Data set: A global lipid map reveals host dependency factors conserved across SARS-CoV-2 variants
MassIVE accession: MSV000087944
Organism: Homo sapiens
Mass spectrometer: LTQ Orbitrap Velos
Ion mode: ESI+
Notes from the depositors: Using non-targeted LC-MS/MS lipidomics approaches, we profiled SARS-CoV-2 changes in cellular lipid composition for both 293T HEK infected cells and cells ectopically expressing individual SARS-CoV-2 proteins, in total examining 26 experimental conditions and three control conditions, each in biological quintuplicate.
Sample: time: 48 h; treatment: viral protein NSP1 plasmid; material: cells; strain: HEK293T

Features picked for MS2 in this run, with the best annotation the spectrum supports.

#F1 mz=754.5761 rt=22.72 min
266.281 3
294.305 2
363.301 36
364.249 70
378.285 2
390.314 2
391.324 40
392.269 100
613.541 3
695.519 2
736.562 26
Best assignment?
Ion formula C43H81NO7P+; adduct and structure open. Likely class: Glycerophospholipids.
Peak formulas, by exact mass: 364.249 C21H34NO4+; 391.324 C28H41N+•

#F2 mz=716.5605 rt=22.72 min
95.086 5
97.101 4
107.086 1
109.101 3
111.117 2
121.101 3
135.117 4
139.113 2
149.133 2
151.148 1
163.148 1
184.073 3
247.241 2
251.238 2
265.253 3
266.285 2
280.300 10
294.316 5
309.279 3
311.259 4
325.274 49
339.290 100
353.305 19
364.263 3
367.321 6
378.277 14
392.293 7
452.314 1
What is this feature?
C40H79NO7P+; most likely C40H78NO7P as [M+H]+. No structure assigned. Likely class: Glycerophospholipids.
Peak formulas, by exact mass: 95.086 C7H11+; 135.117 C10H15+; 280.300 C19H38N+; 294.316 C20H40N+; 311.259 C19H35O3+; 325.274 C20H37O3+; 339.290 C21H39O3+; 353.305 C22H41O3+; 367.321 C23H43O3+; 378.277 C19H41NO4P+; 392.293 C20H43NO4P+

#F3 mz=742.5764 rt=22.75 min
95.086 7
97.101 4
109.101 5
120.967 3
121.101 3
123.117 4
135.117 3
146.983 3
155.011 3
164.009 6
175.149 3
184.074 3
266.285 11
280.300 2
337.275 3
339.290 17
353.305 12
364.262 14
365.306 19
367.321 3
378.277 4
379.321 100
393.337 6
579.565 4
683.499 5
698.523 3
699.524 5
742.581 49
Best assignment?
C42H81NO7P+; most likely C42H80NO7P as [M+H]+. No structure assigned. Likely class: Glycerophospholipids.
Peak formulas, by exact mass: 95.086 C7H11+; 97.101 C7H13+; 109.101 C8H13+; 266.285 C18H36N+; 339.290 C21H39O3+; 353.305 C22H41O3+; 364.262 C18H39NO4P+; 365.306 C23H41O3+; 379.321 C24H43O3+; 393.337 C25H45O3+; 742.581 precursor

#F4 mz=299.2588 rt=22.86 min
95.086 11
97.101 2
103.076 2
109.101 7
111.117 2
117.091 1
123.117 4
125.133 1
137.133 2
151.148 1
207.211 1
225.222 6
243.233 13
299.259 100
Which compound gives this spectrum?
Ion formula C18H35O3+; adduct and structure open. Likely class: Glycerolipids.
Peak formulas, by exact mass: 95.086 C7H11+; 97.101 C7H13+; 103.076 C5H11O2+ (C13H24O lost); 109.101 C8H13+ (C10H22O3 lost); 111.117 C8H15+ (C10H20O3 lost); 117.091 C6H13O2+ (C12H22O lost); 123.117 C9H15+ (C9H20O3 lost); 125.133 C9H17+ (C9H18O3 lost); 137.133 C10H17+ (C8H18O3 lost); 151.148 C11H19+ (C7H16O3 lost); 207.211 C15H27+ (C3H8O3 lost); 225.222 C15H29O+ (C3H6O2 lost); 243.233 C15H31O2+ (C3H4O lost); 299.259 precursor

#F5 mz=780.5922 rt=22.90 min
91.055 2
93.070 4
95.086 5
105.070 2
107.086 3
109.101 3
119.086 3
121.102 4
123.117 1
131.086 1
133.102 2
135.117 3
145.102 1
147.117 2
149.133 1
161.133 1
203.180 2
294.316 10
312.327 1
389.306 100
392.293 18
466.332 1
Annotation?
Ion formula C45H83NO7P+; adduct and structure open. Likely class: Glycerophospholipids.
Peak formulas, by exact mass: 93.070 C7H9+; 95.086 C7H11+; 121.102 C9H13+; 294.316 C20H40N+; 389.306 C25H41O3+; 392.293 C20H43NO4P+
